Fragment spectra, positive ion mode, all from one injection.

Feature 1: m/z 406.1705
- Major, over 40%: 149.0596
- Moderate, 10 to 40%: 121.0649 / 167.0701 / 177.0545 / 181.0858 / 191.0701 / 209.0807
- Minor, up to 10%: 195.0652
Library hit: Geniposide; C17H24O10; [M+NH4]+; O(C1OC(CO)C(O)C(O)C1O)C1OC=C(C(=O)OC)C2CC=C(CO)C12. Regioisomers cannot be ruled out by MS2. Compound class: Prenol lipids. Elutes at 3.2 min.
Assigned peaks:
  121.0649 = C8H9O+
  149.0596 = C9H9O2+
  167.0701 = C9H11O3+
  177.0545 = C10H9O3+
  181.0858 = C10H13O3+
  191.0701 = C11H11O3+
  195.0652 = C10H11O4+
  209.0807 = C11H13O4+

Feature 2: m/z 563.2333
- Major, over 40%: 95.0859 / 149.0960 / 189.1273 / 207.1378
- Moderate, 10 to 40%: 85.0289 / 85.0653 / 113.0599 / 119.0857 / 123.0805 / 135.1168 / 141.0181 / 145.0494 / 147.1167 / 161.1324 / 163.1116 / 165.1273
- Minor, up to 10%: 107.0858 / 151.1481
The ion is C25H39O14+. Elutes at 3.1 min.
Assigned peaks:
  85.0289 = C4H5O2+
  85.0653 = C5H9O+
  95.0859 = C7H11+
  107.0858 = C8H11+
  113.0599 = C6H9O2+
  119.0857 = C9H11+
  123.0805 = C8H11O+
  135.1168 = C10H15+
  141.0181 = C6H5O4+
  145.0494 = C6H9O4+
  147.1167 = C11H15+
  149.0960 = C10H13O+
  151.1481 = C11H19+
  161.1324 = C12H17+
  163.1116 = C11H15O+
  165.1273 = C11H17O+
  189.1273 = C13H17O+
  207.1378 = C13H19O2+

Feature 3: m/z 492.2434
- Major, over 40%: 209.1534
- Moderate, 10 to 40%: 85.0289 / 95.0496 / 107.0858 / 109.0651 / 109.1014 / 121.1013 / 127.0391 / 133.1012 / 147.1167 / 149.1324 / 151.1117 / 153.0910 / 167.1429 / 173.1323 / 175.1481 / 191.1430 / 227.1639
C22H38NO11+; most likely C22H34O11 as [M+NH4]+. No structure assigned. Elutes at 3.2 min.
Assigned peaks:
  85.0289 = C4H5O2+
  95.0496 = C6H7O+
  107.0858 = C8H11+
  109.0651 = C7H9O+
  109.1014 = C8H13+
  121.1013 = C9H13+
  127.0391 = C6H7O3+
  133.1012 = C10H13+
  147.1167 = C11H15+
  149.1324 = C11H17+
  151.1117 = C10H15O+
  153.0910 = C9H13O2+
  167.1429 = C11H19O+
  173.1323 = C13H17+
  175.1481 = C13H19+
  191.1430 = C13H19O+
  209.1534 = C13H21O2+
  227.1639 = C13H23O3+

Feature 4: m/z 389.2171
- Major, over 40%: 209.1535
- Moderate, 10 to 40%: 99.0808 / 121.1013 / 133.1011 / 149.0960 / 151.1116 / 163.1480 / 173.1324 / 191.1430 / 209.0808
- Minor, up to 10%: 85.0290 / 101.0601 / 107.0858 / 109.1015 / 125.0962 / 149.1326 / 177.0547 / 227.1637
C19H33O8+; most likely C19H32O8 as [M+H]+. No structure assigned. Elutes at 3.2 min.
Assigned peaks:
  85.0290 = C4H5O2+
  99.0808 = C6H11O+
  101.0601 = C5H9O2+
  107.0858 = C8H11+
  109.1015 = C8H13+
  121.1013 = C9H13+
  125.0962 = C8H13O+
  133.1011 = C10H13+
  149.0960 = C10H13O+
  149.1326 = C11H17+
  151.1116 = C10H15O+
  163.1480 = C12H19+
  173.1324 = C13H17+
  177.0547 = C10H9O3+
  191.1430 = C13H19O+
  209.0808 = C11H13O4+
  209.1535 = C13H21O2+
  227.1637 = C13H23O3+

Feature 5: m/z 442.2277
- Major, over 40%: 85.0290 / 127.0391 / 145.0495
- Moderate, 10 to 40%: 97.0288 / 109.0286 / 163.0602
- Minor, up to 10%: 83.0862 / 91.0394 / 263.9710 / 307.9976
C18H36NO11+; most likely C18H32O11 as [M+NH4]+. No structure assigned. Class: Fatty Acyls. Elutes at 3.1 min.
Assigned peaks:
  83.0862 = C6H11+
  85.0290 = C4H5O2+
  91.0394 = C3H7O3+
  97.0288 = C5H5O2+
  109.0286 = C6H5O2+
  127.0391 = C6H7O3+
  145.0495 = C6H9O4+
  163.0602 = C6H11O5+

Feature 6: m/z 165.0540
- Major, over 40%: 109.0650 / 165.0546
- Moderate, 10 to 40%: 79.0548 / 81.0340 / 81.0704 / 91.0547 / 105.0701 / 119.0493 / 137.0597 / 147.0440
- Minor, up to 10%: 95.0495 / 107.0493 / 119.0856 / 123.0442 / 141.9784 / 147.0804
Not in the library, but it fragments like 4-hydroxy-3-methylbenzoic acid (Cc1cc(C(=O)O)ccc1O) offset by +12.0000 = +C. Likely C9H8O3, observed as [M+H]+. Treat the relationship as a lead only. Elutes at 2.6 min.
Assigned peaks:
  79.0548 = C6H7+ loss of C3H2O3
  81.0704 = C6H9+ loss of C3O3
  91.0547 = C7H7+ loss of C2H2O3
  95.0495 = C6H7O+ loss of C3H2O2
  107.0493 = C7H7O+ loss of C2H2O2
  109.0650 = C7H9O+ loss of C2O2
  119.0493 = C8H7O+ loss of CH2O2
  123.0442 = C7H7O2+ loss of C2H2O
  137.0597 = C8H9O2+ loss of CO
  147.0440 = C9H7O2+ loss of H2O
  165.0546 = C9H9O3+ (precursor)

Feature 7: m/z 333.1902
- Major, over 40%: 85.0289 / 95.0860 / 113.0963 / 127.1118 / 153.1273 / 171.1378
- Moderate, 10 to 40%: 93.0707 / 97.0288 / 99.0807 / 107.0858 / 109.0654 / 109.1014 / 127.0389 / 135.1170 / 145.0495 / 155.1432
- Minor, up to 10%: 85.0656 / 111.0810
The ion is C16H29O7+. Elutes at 3.1 min.
Assigned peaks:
  85.0289 = C4H5O2+
  85.0656 = C5H9O+
  93.0707 = C7H9+
  95.0860 = C7H11+
  97.0288 = C5H5O2+
  99.0807 = C6H11O+
  107.0858 = C8H11+
  109.0654 = C7H9O+
  109.1014 = C8H13+
  111.0810 = C7H11O+
  113.0963 = C7H13O+
  127.0389 = C6H7O3+
  127.1118 = C8H15O+
  135.1170 = C10H15+
  145.0495 = C6H9O4+
  153.1273 = C10H17O+
  155.1432 = C10H19O+
  171.1378 = C10H19O2+

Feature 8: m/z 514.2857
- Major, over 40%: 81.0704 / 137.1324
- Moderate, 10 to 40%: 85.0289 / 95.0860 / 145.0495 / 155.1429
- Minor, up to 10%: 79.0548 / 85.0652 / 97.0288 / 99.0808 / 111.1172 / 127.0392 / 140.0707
C22H44NO12+; most likely C22H40O12 as [M+NH4]+. No structure assigned. Elutes at 3.2 min.
Assigned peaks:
  79.0548 = C6H7+
  81.0704 = C6H9+
  85.0289 = C4H5O2+
  85.0652 = C5H9O+
  95.0860 = C7H11+
  97.0288 = C5H5O2+
  99.0808 = C6H11O+
  111.1172 = C8H15+
  127.0392 = C6H7O3+
  137.1324 = C10H17+
  145.0495 = C6H9O4+
  155.1429 = C10H19O+

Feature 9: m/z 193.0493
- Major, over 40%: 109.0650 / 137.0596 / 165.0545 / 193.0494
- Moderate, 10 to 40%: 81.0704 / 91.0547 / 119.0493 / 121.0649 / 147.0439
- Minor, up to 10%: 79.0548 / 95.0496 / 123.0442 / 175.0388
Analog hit: 4,6,8-trihydroxy-3-methyl-3,4-dihydroisochromen-1-one | CC1OC(=O)c2c(O)cc(O)cc2C1O | [M+H]+ | delta -18.0106 | -H2O. That gives C10H9O4+. Likely change: water lost: an anhydro form, or an in-source dehydration ion of the same compound. Treat the relationship as a lead only. Elutes at 2.7 min.
Assigned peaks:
  79.0548 = C6H7+
  91.0547 = C7H7+
  95.0496 = C6H7O+ loss of C4H2O3
  109.0650 = C7H9O+ loss of C3O3
  119.0493 = C8H7O+ loss of C2H2O3
  123.0442 = C7H7O2+ loss of C3H2O2
  137.0596 = C8H9O2+ loss of C2O2
  147.0439 = C9H7O2+ loss of CH2O2
  165.0545 = C9H9O3+ loss of CO
  175.0388 = C10H7O3+ loss of H2O
  193.0494 = C10H9O4+ (precursor)

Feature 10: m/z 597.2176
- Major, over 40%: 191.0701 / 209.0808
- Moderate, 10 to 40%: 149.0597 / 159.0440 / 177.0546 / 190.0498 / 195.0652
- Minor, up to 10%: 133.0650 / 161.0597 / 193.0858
The ion is C28H37O14+. Class: Prenol lipids. Elutes at 2.9 min.
Assigned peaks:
  133.0650 = C9H9O+
  149.0597 = C9H9O2+
  159.0440 = C10H7O2+
  161.0597 = C10H9O2+
  177.0546 = C10H9O3+
  191.0701 = C11H11O3+
  193.0858 = C11H13O3+
  195.0652 = C10H11O4+
  209.0808 = C11H13O4+

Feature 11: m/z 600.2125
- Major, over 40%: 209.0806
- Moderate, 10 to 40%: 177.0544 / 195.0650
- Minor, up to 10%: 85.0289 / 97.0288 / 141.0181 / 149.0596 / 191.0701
C23H38NO17+; most likely C23H34O17 as [M+NH4]+. No structure assigned. Elutes at 2.8 min.
Assigned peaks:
  85.0289 = C4H5O2+
  97.0288 = C5H5O2+
  141.0181 = C6H5O4+
  149.0596 = C9H9O2+
  177.0544 = C10H9O3+
  191.0701 = C11H11O3+
  195.0650 = C10H11O4+
  209.0806 = C11H13O4+

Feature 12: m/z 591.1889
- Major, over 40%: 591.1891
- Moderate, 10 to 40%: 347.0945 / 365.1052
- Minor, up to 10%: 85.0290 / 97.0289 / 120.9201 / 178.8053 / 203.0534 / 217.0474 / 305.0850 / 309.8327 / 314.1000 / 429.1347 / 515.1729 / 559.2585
C23H36NaO16+; most likely C23H36O16 as [M+Na]+. No structure assigned. Elutes at 2.7 min.
Assigned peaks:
  85.0290 = C4H5O2+
  97.0289 = C5H5O2+
  203.0534 = C6H12NaO6+
  217.0474 = C10H10NaO4+
  305.0850 = C10H18NaO9+
  347.0945 = C12H20NaO10+
  365.1052 = C12H22NaO11+
  515.1729 = C21H32NaO13+ loss of C2H4O3
  591.1891 = C23H36NaO16+ (precursor)

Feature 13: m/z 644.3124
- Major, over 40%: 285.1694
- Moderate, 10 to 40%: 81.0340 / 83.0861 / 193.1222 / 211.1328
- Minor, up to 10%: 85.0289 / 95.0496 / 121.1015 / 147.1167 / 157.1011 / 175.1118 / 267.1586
C27H50NO16+; most likely C27H46O16 as [M+NH4]+. No structure assigned. Elutes at 3.2 min.
Assigned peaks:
  81.0340 = C5H5O+
  83.0861 = C6H11+
  85.0289 = C4H5O2+
  95.0496 = C6H7O+
  121.1015 = C9H13+
  147.1167 = C11H15+
  157.1011 = C12H13+
  175.1118 = C12H15O+
  193.1222 = C12H17O2+
  211.1328 = C12H19O3+
  267.1586 = C15H23O4+
  285.1694 = C15H25O5+

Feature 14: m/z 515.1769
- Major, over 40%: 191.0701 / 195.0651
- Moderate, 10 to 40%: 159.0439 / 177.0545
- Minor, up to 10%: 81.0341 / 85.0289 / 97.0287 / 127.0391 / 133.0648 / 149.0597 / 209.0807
The ion is C23H31O13+. Elutes at 2.8 min.
Assigned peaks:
  81.0341 = C5H5O+
  85.0289 = C4H5O2+
  97.0287 = C5H5O2+
  127.0391 = C6H7O3+
  133.0648 = C9H9O+
  149.0597 = C9H9O2+
  159.0439 = C10H7O2+
  177.0545 = C10H9O3+
  191.0701 = C11H11O3+
  195.0651 = C10H11O4+
  209.0807 = C11H13O4+

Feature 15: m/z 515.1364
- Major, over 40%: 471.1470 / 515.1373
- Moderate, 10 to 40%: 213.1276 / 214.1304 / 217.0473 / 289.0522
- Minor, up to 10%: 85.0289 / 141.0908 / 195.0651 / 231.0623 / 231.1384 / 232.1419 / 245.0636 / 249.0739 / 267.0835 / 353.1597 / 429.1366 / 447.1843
C20H28NaO14+; most likely C20H28O14 as [M+Na]+. No structure assigned. Elutes at 3.1 min.
Ranked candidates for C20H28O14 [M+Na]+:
  12% COC(=O)C1=COC(OC2OC(COC(=O)CC(=O)O)C(O)C(O)C2O)C2C1C(O)CC2(C)O (in silico)
  88% something else
Assigned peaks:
  85.0289 = C4H5O2+
  141.0908 = C8H13O2+
  195.0651 = C10H11O4+
  213.1276 = C15H17O+
  217.0473 = C10H10NaO4+
  231.0623 = C11H12NaO4+
  231.1384 = C15H19O2+
  245.0636 = C8H14NaO7+
  249.0739 = C11H14NaO5+
  267.0835 = C11H16NaO6+
  353.1597 = C18H25O7+
  429.1366 = C17H26NaO11+ loss of C3H2O3
  471.1470 = C19H28NaO12+ loss of CO2
  515.1373 = C20H28NaO14+ (precursor)

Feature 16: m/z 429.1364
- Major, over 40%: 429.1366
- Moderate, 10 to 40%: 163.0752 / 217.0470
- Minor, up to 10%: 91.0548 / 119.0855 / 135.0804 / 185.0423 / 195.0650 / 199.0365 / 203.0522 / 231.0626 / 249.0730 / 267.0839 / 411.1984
C17H26NaO11+; most likely C17H26O11 as [M+Na]+. No structure assigned. Class: Prenol lipids. Elutes at 3.2 min.
Ranked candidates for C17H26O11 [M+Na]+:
  8% Ipolamiide, COC(=O)C1=COC(OC2OC(CO)C(O)C(O)C2O)C2C(C)(O)CCC12O
  4% Shanzhiside methyl ester, COC(=O)C1=COC(OC2OC(CO)C(O)C(O)C2O)C2C1C(O)CC2(C)O
  88% something else
Assigned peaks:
  91.0548 = C7H7+
  119.0855 = C9H11+
  135.0804 = C9H11O+
  163.0752 = C10H11O2+
  185.0423 = C6H10NaO5+
  195.0650 = C10H11O4+
  203.0522 = C6H12NaO6+
  217.0470 = C10H10NaO4+
  231.0626 = C11H12NaO4+
  249.0730 = C11H14NaO5+
  267.0839 = C11H16NaO6+
  429.1366 = C17H26NaO11+ (precursor)

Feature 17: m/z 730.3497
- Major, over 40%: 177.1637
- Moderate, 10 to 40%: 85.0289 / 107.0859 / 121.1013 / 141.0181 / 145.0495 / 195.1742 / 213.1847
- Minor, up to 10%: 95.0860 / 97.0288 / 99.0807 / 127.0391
C31H56NO18+; most likely C31H52O18 as [M+NH4]+. No structure assigned. Elutes at 3.1 min.
Assigned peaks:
  85.0289 = C4H5O2+
  95.0860 = C7H11+
  97.0288 = C5H5O2+
  99.0807 = C6H11O+
  107.0859 = C8H11+
  121.1013 = C9H13+
  127.0391 = C6H7O3+
  141.0181 = C6H5O4+
  145.0495 = C6H9O4+
  177.1637 = C13H21+
  195.1742 = C13H23O+
  213.1847 = C13H25O2+

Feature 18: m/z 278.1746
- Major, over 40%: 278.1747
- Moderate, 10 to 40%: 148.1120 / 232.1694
The ion is C16H24NO3+. Elutes at 2.8 min.
Assigned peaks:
  148.1120 = C10H14N+
  232.1694 = C15H22NO+ loss of CH2O2
  278.1747 = C16H24NO3+ (precursor)

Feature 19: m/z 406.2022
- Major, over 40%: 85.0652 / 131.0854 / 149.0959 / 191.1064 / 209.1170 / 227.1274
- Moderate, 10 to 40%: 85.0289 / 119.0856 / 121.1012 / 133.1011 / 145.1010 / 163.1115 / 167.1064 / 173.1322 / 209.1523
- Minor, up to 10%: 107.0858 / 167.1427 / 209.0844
The ion is best explained as C22H29FNO5+. Elutes at 3.0 min.
Assigned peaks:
  85.0289 = C4H5O2+
  85.0652 = C5H9O+
  107.0858 = C8H11+
  119.0856 = C9H11+
  121.1012 = C9H13+
  131.0854 = C10H11+
  133.1011 = C10H13+
  145.1010 = C11H13+
  149.0959 = C10H13O+
  163.1115 = C11H15O+
  167.1064 = C10H15O2+
  167.1427 = C11H19O+
  173.1322 = C13H17+
  191.1064 = C12H15O2+
  209.1170 = C12H17O3+
  227.1274 = C12H19O4+

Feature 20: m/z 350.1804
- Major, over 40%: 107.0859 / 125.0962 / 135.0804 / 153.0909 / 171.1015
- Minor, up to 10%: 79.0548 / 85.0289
C15H28NO8+; most likely C15H24O8 as [M+NH4]+. No structure assigned. Elutes at 2.5 min.
Ranked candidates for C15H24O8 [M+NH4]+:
  13% CC1(O)CCC2=CCOC(OC3OC(CO)C(O)C(O)C3O)C21
  3% CC1=COC(OC2OC(CO)C(O)C(O)C2O)C2C(O)CCC12
  84% something else
Assigned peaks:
  79.0548 = C6H7+
  85.0289 = C4H5O2+
  107.0859 = C8H11+
  125.0962 = C8H13O+
  135.0804 = C9H11O+
  153.0909 = C9H13O2+
  171.1015 = C9H15O3+

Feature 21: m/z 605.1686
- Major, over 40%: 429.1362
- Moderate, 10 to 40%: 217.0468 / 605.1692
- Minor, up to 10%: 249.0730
C23H34NaO17+; most likely C23H34O17 as [M+Na]+. No structure assigned. Elutes at 2.9 min.
Assigned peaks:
  217.0468 = C10H10NaO4+
  249.0730 = C11H14NaO5+
  429.1362 = C17H26NaO11+
  605.1692 = C23H34NaO17+ (precursor)

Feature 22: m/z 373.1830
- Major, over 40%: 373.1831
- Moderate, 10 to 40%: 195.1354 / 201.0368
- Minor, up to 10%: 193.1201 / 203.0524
C16H30NaO8+; most likely C16H30O8 as [M+Na]+. No structure assigned. Class: Fatty Acyls. Elutes at 2.6 min.
Assigned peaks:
  193.1201 = C10H18NaO2+
  195.1354 = C10H20NaO2+
  201.0368 = C6H10NaO6+
  203.0524 = C6H12NaO6+
  373.1831 = C16H30NaO8+ (precursor)

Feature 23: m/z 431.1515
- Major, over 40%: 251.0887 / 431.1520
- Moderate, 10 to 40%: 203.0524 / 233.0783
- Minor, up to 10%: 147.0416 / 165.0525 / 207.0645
C17H28NaO11+; most likely C17H28O11 as [M+Na]+. No structure assigned. Elutes at 2.5 min.
Assigned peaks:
  147.0416 = C7H8NaO2+
  165.0525 = C7H10NaO3+
  203.0524 = C6H12NaO6+
  207.0645 = C11H11O4+
  233.0783 = C11H14NaO4+
  251.0887 = C11H16NaO5+
  431.1520 = C17H28NaO11+ (precursor)

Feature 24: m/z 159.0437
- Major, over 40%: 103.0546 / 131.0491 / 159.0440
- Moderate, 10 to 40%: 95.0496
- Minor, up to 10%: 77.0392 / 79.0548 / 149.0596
The ion is C10H7O2+. Elutes at 2.8 min.
Assigned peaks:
  77.0392 = C6H5+ loss of C4H2O2
  103.0546 = C8H7+ loss of C2O2
  131.0491 = C9H7O+ loss of CO
  159.0440 = C10H7O2+ (precursor)

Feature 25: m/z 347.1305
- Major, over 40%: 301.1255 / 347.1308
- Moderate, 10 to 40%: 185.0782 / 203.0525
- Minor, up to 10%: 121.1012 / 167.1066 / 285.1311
C13H24NaO9+; most likely C13H24O9 as [M+Na]+. No structure assigned. Elutes at 2.8 min.
Ranked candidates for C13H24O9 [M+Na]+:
  11% O=C(O)C(O)CCCCCOC1OC(CO)C(O)C(O)C1O (in silico)
  89% something else
Assigned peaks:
  121.1012 = C9H13+
  167.1066 = C10H15O2+
  185.0782 = C7H14NaO4+
  203.0525 = C6H12NaO6+
  285.1311 = C12H22NaO6+ loss of CH2O3
  301.1255 = C12H22NaO7+ loss of CH2O2
  347.1308 = C13H24NaO9+ (precursor)

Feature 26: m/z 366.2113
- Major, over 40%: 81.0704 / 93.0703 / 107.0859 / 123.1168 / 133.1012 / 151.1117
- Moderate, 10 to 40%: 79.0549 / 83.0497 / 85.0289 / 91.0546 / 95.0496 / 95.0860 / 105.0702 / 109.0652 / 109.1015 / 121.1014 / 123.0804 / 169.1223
C16H32NO8+; most likely C16H28O8 as [M+NH4]+. No structure assigned. Elutes at 2.7 min.
Assigned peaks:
  79.0549 = C6H7+
  81.0704 = C6H9+
  83.0497 = C5H7O+
  85.0289 = C4H5O2+
  91.0546 = C7H7+
  93.0703 = C7H9+
  95.0496 = C6H7O+
  95.0860 = C7H11+
  105.0702 = C8H9+
  107.0859 = C8H11+
  109.0652 = C7H9O+
  109.1015 = C8H13+
  121.1014 = C9H13+
  123.0804 = C8H11O+
  123.1168 = C9H15+
  133.1012 = C10H13+
  151.1117 = C10H15O+
  169.1223 = C10H17O2+

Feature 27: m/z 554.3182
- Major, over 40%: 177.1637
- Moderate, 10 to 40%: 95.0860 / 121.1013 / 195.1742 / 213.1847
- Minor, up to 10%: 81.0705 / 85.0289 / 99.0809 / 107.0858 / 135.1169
C25H48NO12+; most likely C25H44O12 as [M+NH4]+. No structure assigned. Elutes at 3.1 min.
Assigned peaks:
  81.0705 = C6H9+
  85.0289 = C4H5O2+
  95.0860 = C7H11+
  99.0809 = C6H11O+
  107.0858 = C8H11+
  121.1013 = C9H13+
  135.1169 = C10H15+
  177.1637 = C13H21+
  195.1742 = C13H23O+
  213.1847 = C13H25O2+

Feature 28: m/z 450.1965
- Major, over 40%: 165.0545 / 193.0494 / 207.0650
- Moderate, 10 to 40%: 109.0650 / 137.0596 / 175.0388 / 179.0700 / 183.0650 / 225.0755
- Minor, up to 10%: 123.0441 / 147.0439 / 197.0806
C19H32NO11+; most likely C19H28O11 as [M+NH4]+. No structure assigned. Elutes at 2.7 min.
Ranked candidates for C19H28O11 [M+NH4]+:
  16% CCOC1C=C(CO)C2C(OC3OC(CO)C(O)C(O)C3O)OC=C(C(=O)OC)C12
  11% CCOC1C=C(C)C2C(OC3OC(CO)C(O)C(O)C3O)OC=C(C(=O)OC)C12O
  6% CCOC1C2C(C(=O)OC)=COC(OC3OC(CO)C(O)C(O)C3O)C2C2(C)OC12 (in silico)
  6% CC=C1C(OC2OC(CO)C(O)C(O)C2O)OC=C(C(=O)OC)C1CC(=O)OCC
  61% something else
Assigned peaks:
  109.0650 = C7H9O+
  123.0441 = C7H7O2+
  137.0596 = C8H9O2+
  147.0439 = C9H7O2+
  165.0545 = C9H9O3+
  175.0388 = C10H7O3+
  179.0700 = C10H11O3+
  183.0650 = C9H11O4+
  193.0494 = C10H9O4+
  197.0806 = C10H13O4+
  207.0650 = C11H11O4+
  225.0755 = C11H13O5+

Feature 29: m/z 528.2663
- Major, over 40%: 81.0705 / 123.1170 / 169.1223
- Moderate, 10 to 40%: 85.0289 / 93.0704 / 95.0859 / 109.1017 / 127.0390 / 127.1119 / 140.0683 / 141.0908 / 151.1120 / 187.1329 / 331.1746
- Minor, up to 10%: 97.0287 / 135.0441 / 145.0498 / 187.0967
C22H42NO13+; most likely C22H38O13 as [M+NH4]+. No structure assigned. Elutes at 3.1 min.
Ranked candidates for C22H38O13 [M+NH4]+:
  11% CC(=CCCC(C)CCO)C(=O)OCC1OC(OC2OC(CO)C(O)C(O)C2O)C(O)C(O)C1O (in silico)
  89% something else
Assigned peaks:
  81.0705 = C6H9+
  85.0289 = C4H5O2+
  93.0704 = C7H9+
  95.0859 = C7H11+
  97.0287 = C5H5O2+
  109.1017 = C8H13+
  123.1170 = C9H15+
  127.0390 = C6H7O3+
  127.1119 = C8H15O+
  135.0441 = C8H7O2+
  141.0908 = C8H13O2+
  145.0498 = C6H9O4+
  151.1120 = C10H15O+
  169.1223 = C10H17O2+
  187.0967 = C9H15O4+
  187.1329 = C10H19O3+
  331.1746 = C16H27O7+

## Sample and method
Source: Stachytarpheta cayennensis
Instrument: Q Exactive
Extract: methanol-water (4:1)
Method: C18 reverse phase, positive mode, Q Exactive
Latitude and longitude as deposited: 21.63 N, 158.04 W
Material: plant
Data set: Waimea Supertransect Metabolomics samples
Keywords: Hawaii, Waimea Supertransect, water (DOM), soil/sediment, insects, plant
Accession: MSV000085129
